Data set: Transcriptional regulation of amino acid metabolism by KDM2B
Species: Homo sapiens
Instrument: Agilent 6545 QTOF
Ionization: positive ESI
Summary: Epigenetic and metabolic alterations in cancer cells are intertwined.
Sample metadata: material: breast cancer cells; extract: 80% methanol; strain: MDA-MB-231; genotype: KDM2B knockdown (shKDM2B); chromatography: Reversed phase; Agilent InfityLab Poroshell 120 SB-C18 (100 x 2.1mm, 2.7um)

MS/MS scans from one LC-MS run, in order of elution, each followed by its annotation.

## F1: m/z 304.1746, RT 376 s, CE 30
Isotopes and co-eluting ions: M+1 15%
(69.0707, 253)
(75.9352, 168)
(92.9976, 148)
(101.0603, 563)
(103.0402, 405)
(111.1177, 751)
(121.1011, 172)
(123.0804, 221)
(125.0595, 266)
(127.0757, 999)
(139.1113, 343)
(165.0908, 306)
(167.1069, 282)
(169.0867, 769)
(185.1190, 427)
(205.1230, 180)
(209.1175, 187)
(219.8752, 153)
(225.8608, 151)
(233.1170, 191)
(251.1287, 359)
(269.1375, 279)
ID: Ion C14H26NO6+, likely [M+NH4]+ of C14H22O6; structure open.
Peak assignments: 69.0707 C5H9+; 101.0603 C5H9O2+; 103.0402 C4H7O3+; 111.1177 C8H15+; 121.1011 C9H13+; 123.0804 C8H11O+; 125.0595 C7H9O2+; 127.0757 C7H11O2+; 139.1113 C9H15O+; 165.0908 C10H13O2+; 167.1069 C10H15O2+; 169.0867 C9H13O3+; 205.1230 C13H17O2+; 209.1175 C12H17O3+; 233.1170 C14H17O3+; 251.1287 C14H19O4+

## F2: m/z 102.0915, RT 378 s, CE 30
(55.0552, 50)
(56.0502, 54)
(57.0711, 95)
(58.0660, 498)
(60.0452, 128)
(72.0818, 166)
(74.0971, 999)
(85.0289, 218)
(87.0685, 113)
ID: Composition C5H12NO+; not identified further.
Peak assignments: 55.0552 C4H7+; 56.0502 C3H6N+; 58.0660 C3H8N+; 60.0452 C2H6NO+; 72.0818 C4H10N+; 74.0971 C4H12N+

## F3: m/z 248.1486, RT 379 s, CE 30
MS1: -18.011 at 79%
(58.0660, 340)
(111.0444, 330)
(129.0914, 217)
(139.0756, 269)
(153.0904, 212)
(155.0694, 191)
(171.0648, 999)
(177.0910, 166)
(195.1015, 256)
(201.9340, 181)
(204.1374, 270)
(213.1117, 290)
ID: Composition C11H22NO5+; not identified further. Another ion of the same compound would help confirm this.
Peak assignments: 58.0660 C3H8N+; 111.0444 C6H7O2+; 129.0914 C7H13O2+; 139.0756 C8H11O2+; 171.0648 C8H11O4+; 177.0910 C11H13O2+; 195.1015 C11H15O3+

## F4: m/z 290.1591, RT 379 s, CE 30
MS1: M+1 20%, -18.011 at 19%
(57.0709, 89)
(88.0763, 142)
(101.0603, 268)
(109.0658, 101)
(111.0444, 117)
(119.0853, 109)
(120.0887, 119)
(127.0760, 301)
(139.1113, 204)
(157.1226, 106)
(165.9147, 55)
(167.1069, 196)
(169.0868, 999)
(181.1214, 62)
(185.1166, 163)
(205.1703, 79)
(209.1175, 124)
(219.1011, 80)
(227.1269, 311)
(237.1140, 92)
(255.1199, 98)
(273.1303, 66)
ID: Ion C13H24NO6+, likely [M+NH4]+ of C13H20O6; structure open.
Peak assignments: 57.0709 C4H9+; 101.0603 C5H9O2+; 109.0658 C7H9O+; 111.0444 C6H7O2+; 119.0853 C9H11+; 127.0760 C7H11O2+; 139.1113 C9H15O+; 157.1226 C9H17O2+; 167.1069 C10H15O2+; 169.0868 C9H13O3+; 209.1175 C12H17O3+
Structure candidates for C13H20O6 [M+NH4]+, most likely first: 0.05 6,8-dioxotridecanedioic acid, O=C(O)CCCCC(=O)CC(=O)CCCCC(=O)O; 0.03 CCC1CC(=O)OC(C)CC(=O)OC(C)CC(=O)O1; 0.03 CC(C)(CC(=O)CC(=O)CC(C)(C)C(=O)O)C(=O)O (in silico); 0.89 none of these

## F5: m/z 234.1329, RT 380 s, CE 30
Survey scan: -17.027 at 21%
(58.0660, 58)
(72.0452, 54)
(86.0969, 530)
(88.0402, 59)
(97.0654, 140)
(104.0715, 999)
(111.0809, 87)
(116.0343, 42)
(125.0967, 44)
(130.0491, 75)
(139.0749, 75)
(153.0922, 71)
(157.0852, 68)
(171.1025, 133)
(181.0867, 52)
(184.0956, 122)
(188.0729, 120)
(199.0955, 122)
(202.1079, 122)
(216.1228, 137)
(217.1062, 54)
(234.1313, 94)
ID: Ion C10H20NO5+, likely [M+H]+ of C10H19NO5; structure open. Likely class: Carboxylic acids and derivatives.
Peak assignments: 58.0660 C3H8N+; 72.0452 C3H6NO+; 86.0969 C5H12N+; 88.0402 C3H6NO2+; 97.0654 C6H9O+; 104.0715 C4H10NO2+; 111.0809 C7H11O+; 116.0343 C4H6NO3+; 125.0967 C8H13O+; 139.0749 C8H11O2+; 153.0922 C9H13O2+; 171.1025 C9H15O3+; 181.0867 C10H13O3+; 202.1079 C9H16NO4+; 216.1228 C10H18NO4+
Structure candidates for C10H19NO5 [M+H]+, most likely first: 0.49 Methyl pantothenate, COC(=O)CCNC(=O)C(O)C(C)(C)CO; 0.06 4-aminobutanoyl (2R)-2,4-dihydroxy-3,3-dimethylbutanoate, CC(C)(CO)C(O)C(=O)OC(=O)CCCN; 0.45 none of these

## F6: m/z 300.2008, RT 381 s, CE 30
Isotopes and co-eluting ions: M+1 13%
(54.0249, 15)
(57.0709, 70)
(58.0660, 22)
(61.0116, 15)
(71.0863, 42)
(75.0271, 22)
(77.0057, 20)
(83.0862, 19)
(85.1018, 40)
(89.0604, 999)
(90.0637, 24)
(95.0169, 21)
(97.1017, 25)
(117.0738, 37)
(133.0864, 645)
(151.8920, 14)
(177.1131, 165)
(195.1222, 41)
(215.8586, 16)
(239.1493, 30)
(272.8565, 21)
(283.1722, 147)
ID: Hexaethylene glycol, OCCOCCOCCOCCOCCOCCO; C12H26O7, [M+NH4]+. No standard was run. Likely class: Organooxygen compounds.
Peak assignments: 57.0709 C4H9+; 71.0863 C5H11+; 85.1018 C6H13+; 89.0604 C4H9O2+ (piece *CCOCCO); 133.0864 C6H13O3+ (piece *CCOCCOCCO)
Structure candidates for C12H26O7 [M+NH4]+, most likely first: 0.92 Hexaethylene glycol, OCCOCCOCCOCCOCCOCCO; 0.08 none of these

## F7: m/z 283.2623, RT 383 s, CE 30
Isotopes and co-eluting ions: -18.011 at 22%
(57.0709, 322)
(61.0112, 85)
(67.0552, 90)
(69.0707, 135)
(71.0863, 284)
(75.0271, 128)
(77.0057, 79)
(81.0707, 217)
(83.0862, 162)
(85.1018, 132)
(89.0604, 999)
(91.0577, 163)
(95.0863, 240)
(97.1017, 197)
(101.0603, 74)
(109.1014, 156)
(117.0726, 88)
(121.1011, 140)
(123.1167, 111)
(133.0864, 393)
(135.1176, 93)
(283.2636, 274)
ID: Composition C18H35O2+; not identified further.
Peak assignments: 57.0709 C4H9+; 67.0552 C5H7+; 69.0707 C5H9+; 71.0863 C5H11+; 81.0707 C6H9+; 83.0862 C6H11+; 85.1018 C6H13+; 95.0863 C7H11+; 97.1017 C7H13+; 101.0603 C5H9O2+; 109.1014 C8H13+; 121.1011 C9H13+; 123.1167 C9H15+; 135.1176 C10H15+; 283.2636 C18H35O2+ precursor

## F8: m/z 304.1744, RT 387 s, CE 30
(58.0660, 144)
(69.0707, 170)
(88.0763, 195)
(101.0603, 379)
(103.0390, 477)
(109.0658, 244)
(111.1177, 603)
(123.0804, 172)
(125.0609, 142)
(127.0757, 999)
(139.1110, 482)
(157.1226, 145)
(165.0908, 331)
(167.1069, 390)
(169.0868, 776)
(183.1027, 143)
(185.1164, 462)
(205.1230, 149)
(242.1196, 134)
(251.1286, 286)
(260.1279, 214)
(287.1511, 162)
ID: Ion C14H26NO6+, likely [M+NH4]+ of C14H22O6; structure open.
Peak assignments: 69.0707 C5H9+; 101.0603 C5H9O2+; 103.0390 C4H7O3+; 109.0658 C7H9O+; 111.1177 C8H15+; 123.0804 C8H11O+; 125.0609 C7H9O2+; 127.0757 C7H11O2+; 157.1226 C9H17O2+; 165.0908 C10H13O2+; 167.1069 C10H15O2+; 169.0868 C9H13O3+; 183.1027 C10H15O3+; 205.1230 C13H17O2+; 251.1286 C14H19O4+

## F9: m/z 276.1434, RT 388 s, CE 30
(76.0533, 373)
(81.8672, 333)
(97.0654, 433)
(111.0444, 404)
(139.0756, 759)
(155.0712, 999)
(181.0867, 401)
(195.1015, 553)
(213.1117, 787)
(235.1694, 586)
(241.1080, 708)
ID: Ion C12H22NO6+, likely [M+NH4]+ of C12H18O6; structure open.
Peak assignments: 97.0654 C6H9O+; 111.0444 C6H7O2+; 139.0756 C8H11O2+; 155.0712 C8H11O3+; 181.0867 C10H13O3+; 195.1015 C11H15O3+; 241.1080 C12H17O5+

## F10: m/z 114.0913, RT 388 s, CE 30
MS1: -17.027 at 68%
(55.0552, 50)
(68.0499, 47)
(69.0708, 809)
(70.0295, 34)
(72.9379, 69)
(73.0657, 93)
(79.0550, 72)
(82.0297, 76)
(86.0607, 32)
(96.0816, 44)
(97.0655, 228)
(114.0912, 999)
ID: Composition C6H12NO+; not identified further.
Peak assignments: 55.0552 C4H7+; 68.0499 C4H6N+; 69.0708 C5H9+; 70.0295 C3H4NO+; 73.0657 C4H9O+; 79.0550 C6H7+; 86.0607 C4H8NO+; 96.0816 C6H10N+; 97.0655 C6H9O+; 114.0912 C6H12NO+ precursor

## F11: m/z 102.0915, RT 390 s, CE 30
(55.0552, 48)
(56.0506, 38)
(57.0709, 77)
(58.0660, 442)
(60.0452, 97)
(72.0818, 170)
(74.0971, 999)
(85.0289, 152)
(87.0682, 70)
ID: Composition C5H12NO+; not identified further.
Peak assignments: 55.0552 C4H7+; 57.0709 C4H9+; 58.0660 C3H8N+; 60.0452 C2H6NO+; 72.0818 C4H10N+; 74.0971 C4H12N+

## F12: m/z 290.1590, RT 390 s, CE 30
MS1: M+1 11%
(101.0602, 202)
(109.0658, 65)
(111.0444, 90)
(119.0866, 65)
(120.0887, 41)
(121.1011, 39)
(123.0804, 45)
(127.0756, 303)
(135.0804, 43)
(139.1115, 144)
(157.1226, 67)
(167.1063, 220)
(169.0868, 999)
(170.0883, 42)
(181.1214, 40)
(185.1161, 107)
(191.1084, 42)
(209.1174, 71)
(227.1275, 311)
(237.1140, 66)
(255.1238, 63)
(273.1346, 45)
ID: Ion C13H24NO6+, likely [M+NH4]+ of C13H20O6; structure open.
Peak assignments: 101.0602 C5H9O2+; 109.0658 C7H9O+; 111.0444 C6H7O2+; 119.0866 C9H11+; 123.0804 C8H11O+; 127.0756 C7H11O2+; 135.0804 C9H11O+; 139.1115 C9H15O+; 157.1226 C9H17O2+; 167.1063 C10H15O2+; 169.0868 C9H13O3+; 209.1174 C12H17O3+; 255.1238 C13H19O5+; 273.1346 C13H21O6+
Structure candidates for C13H20O6 [M+NH4]+, most likely first: 0.05 6,8-dioxotridecanedioic acid, O=C(O)CCCCC(=O)CC(=O)CCCCC(=O)O; 0.03 CCC1CC(=O)OC(C)CC(=O)OC(C)CC(=O)O1; 0.03 CC(C)(CC(=O)CC(=O)CC(C)(C)C(=O)O)C(=O)O (in silico); 0.89 none of these

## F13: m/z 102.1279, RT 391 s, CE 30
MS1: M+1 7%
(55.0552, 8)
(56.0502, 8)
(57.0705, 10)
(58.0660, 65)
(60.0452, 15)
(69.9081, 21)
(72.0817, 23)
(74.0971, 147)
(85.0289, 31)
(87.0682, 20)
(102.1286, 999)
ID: Ion C6H16N+, likely [M+H]+ of C6H15N; structure open. Likely class: Organonitrogen compounds.
Peak assignments: 55.0552 C4H7+; 57.0705 C4H9+; 58.0660 C3H8N+; 72.0817 C4H10N+; 74.0971 C4H12N+; 102.1286 C6H16N+ precursor
Structure candidates for C6H15N [M+H]+, most likely first: 0.51 Triethylamine, CCN(CC)CC; 0.05 hexylamine, CCCCCCN; 0.44 none of these

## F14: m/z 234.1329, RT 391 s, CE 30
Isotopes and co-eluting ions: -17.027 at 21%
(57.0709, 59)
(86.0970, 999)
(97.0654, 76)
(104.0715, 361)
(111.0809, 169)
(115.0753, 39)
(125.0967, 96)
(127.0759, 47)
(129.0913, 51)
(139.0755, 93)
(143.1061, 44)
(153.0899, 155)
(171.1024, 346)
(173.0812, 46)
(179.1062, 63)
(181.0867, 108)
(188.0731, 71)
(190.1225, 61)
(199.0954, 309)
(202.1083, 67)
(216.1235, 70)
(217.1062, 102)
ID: Composition C10H20NO5+; not identified further.
Peak assignments: 57.0709 C4H9+; 97.0654 C6H9O+; 111.0809 C7H11O+; 125.0967 C8H13O+; 127.0759 C7H11O2+; 129.0913 C7H13O2+; 139.0755 C8H11O2+; 171.1024 C9H15O3+; 173.0812 C8H13O4+; 181.0867 C10H13O3+; 202.1083 C9H16NO4+; 216.1235 C10H18NO4+

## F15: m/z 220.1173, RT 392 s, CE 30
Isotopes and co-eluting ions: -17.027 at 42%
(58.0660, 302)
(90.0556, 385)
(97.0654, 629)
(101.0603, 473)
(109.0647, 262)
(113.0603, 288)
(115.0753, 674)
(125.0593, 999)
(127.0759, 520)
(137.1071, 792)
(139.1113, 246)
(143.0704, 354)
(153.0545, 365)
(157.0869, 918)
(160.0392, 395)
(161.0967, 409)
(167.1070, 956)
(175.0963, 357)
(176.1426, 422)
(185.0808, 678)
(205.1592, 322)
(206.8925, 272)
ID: Composition C9H18NO5+; not identified further.
Peak assignments: 97.0654 C6H9O+; 101.0603 C5H9O2+; 109.0647 C7H9O+; 113.0603 C6H9O2+; 115.0753 C6H11O2+; 125.0593 C7H9O2+; 127.0759 C7H11O2+; 143.0704 C7H11O3+; 153.0545 C8H9O3+; 157.0869 C8H13O3+; 175.0963 C8H15O4+; 185.0808 C9H13O4+

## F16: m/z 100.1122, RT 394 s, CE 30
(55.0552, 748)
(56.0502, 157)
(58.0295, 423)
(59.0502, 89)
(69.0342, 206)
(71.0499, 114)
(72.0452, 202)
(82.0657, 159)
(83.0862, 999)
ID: Composition C6H14N+; not identified further.
Peak assignments: 55.0552 C4H7+; 56.0502 C3H6N+; 83.0862 C6H11+

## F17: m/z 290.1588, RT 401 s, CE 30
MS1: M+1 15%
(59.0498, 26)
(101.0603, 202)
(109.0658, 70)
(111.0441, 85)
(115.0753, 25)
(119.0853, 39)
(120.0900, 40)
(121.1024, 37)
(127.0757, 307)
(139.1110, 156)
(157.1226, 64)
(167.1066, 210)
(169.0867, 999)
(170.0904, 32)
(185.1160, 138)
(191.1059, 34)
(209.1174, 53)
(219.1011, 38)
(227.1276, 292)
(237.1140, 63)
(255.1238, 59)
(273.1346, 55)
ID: Ion C13H24NO6+, likely [M+NH4]+ of C13H20O6; structure open.
Peak assignments: 101.0603 C5H9O2+; 109.0658 C7H9O+; 111.0441 C6H7O2+; 127.0757 C7H11O2+; 157.1226 C9H17O2+; 167.1066 C10H15O2+; 169.0867 C9H13O3+; 209.1174 C12H17O3+; 227.1276 C12H19O4+; 255.1238 C13H19O5+; 273.1346 C13H21O6+
Structure candidates for C13H20O6 [M+NH4]+, most likely first: 0.05 6,8-dioxotridecanedioic acid, O=C(O)CCCCC(=O)CC(=O)CCCCC(=O)O; 0.03 CCC1CC(=O)OC(C)CC(=O)OC(C)CC(=O)O1; 0.03 CC(C)(CC(=O)CC(=O)CC(C)(C)C(=O)O)C(=O)O (in silico); 0.89 none of these

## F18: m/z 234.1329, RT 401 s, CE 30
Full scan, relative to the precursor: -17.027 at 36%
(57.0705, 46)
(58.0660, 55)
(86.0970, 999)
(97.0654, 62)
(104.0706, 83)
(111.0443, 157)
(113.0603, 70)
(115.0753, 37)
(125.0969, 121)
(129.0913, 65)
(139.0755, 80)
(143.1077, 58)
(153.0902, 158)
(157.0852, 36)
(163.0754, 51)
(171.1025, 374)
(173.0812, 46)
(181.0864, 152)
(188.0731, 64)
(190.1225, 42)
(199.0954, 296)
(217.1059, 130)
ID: Composition C10H20NO5+; not identified further.
Peak assignments: 57.0705 C4H9+; 97.0654 C6H9O+; 111.0443 C6H7O2+; 113.0603 C6H9O2+; 125.0969 C8H13O+; 129.0913 C7H13O2+; 139.0755 C8H11O2+; 143.1077 C8H15O2+; 163.0754 C10H11O2+; 171.1025 C9H15O3+; 173.0812 C8H13O4+; 181.0864 C10H13O3+

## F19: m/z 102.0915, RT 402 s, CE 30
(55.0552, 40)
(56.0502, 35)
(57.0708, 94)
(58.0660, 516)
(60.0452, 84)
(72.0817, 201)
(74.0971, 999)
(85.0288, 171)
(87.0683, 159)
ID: Composition C5H12NO+; not identified further.
Peak assignments: 57.0708 C4H9+; 58.0660 C3H8N+; 60.0452 C2H6NO+; 72.0817 C4H10N+; 74.0971 C4H12N+

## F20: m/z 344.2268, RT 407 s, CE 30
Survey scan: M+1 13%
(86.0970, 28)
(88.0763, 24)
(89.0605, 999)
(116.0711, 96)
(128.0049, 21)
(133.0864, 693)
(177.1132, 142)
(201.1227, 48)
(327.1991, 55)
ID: heptaethylene glycol, OCCOCCOCCOCCOCCOCCOCCO; C14H30O8, [M+NH4]+. No standard was run. Likely class: Organooxygen compounds.
Peak assignments: 89.0605 C4H9O2+ (piece *CCOCCO); 133.0864 C6H13O3+ (piece *CCOCCOCCO); 177.1132 C8H17O4+ (piece *CCOCCOCCOCCO)
Structure candidates for C14H30O8 [M+NH4]+, most likely first: 0.94 heptaethylene glycol, OCCOCCOCCOCCOCCOCCOCCO; 0.06 none of these

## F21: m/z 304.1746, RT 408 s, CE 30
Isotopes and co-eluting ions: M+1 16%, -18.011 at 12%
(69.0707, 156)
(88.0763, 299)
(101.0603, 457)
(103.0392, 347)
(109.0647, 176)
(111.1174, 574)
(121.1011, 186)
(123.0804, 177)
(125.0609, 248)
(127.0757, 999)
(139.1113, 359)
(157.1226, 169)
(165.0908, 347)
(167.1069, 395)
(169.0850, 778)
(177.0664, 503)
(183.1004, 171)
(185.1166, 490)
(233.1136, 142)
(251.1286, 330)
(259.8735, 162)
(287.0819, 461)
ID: Composition C14H26NO6+; not identified further.
Peak assignments: 69.0707 C5H9+; 101.0603 C5H9O2+; 103.0392 C4H7O3+; 109.0647 C7H9O+; 111.1174 C8H15+; 121.1011 C9H13+; 123.0804 C8H11O+; 125.0609 C7H9O2+; 127.0757 C7H11O2+; 139.1113 C9H15O+; 157.1226 C9H17O2+; 165.0908 C10H13O2+; 167.1069 C10H15O2+; 251.1286 C14H19O4+

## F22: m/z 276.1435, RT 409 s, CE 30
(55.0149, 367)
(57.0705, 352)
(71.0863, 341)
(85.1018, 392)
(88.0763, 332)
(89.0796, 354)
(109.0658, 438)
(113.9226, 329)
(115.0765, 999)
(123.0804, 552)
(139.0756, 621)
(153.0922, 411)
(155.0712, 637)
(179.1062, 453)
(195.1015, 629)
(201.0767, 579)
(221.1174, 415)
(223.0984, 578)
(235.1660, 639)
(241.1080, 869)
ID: Composition C12H22NO6+; not identified further.
Peak assignments: 57.0705 C4H9+; 71.0863 C5H11+; 85.1018 C6H13+; 109.0658 C7H9O+; 115.0765 C6H11O2+; 123.0804 C8H11O+; 139.0756 C8H11O2+; 153.0922 C9H13O2+; 155.0712 C8H11O3+; 195.1015 C11H15O3+; 201.0767 C9H13O5+; 241.1080 C12H17O5+

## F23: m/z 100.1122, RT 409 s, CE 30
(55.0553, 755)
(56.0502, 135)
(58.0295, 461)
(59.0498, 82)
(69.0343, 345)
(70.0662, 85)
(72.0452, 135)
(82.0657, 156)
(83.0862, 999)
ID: Ion C6H14N+, likely [M+H]+ of C6H13N; structure open.
Peak assignments: 55.0553 C4H7+; 56.0502 C3H6N+; 70.0662 C4H8N+; 83.0862 C6H11+
Structure candidates for C6H13N [M+H]+, most likely first: 0.27 Cyclohexylamine, NC1CCCCC1; 0.73 none of these

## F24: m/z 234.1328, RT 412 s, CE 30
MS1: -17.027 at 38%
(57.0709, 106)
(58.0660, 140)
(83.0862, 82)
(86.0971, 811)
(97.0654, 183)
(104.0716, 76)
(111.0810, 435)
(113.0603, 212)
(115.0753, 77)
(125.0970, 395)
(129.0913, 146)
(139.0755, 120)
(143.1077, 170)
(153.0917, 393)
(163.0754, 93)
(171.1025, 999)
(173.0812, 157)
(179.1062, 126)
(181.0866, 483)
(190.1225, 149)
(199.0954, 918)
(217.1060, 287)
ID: Composition C10H20NO5+; not identified further.
Peak assignments: 57.0709 C4H9+; 83.0862 C6H11+; 97.0654 C6H9O+; 111.0810 C7H11O+; 113.0603 C6H9O2+; 115.0753 C6H11O2+; 125.0970 C8H13O+; 129.0913 C7H13O2+; 139.0755 C8H11O2+; 143.1077 C8H15O2+; 153.0917 C9H13O2+; 163.0754 C10H11O2+; 171.1025 C9H15O3+; 173.0812 C8H13O4+; 181.0866 C10H13O3+

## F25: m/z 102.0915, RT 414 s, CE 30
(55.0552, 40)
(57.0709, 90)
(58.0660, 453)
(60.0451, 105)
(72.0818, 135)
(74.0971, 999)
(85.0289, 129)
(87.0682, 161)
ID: Composition C5H12NO+; not identified further.
Peak assignments: 55.0552 C4H7+; 57.0709 C4H9+; 58.0660 C3H8N+; 60.0451 C2H6NO+; 72.0818 C4H10N+; 74.0971 C4H12N+
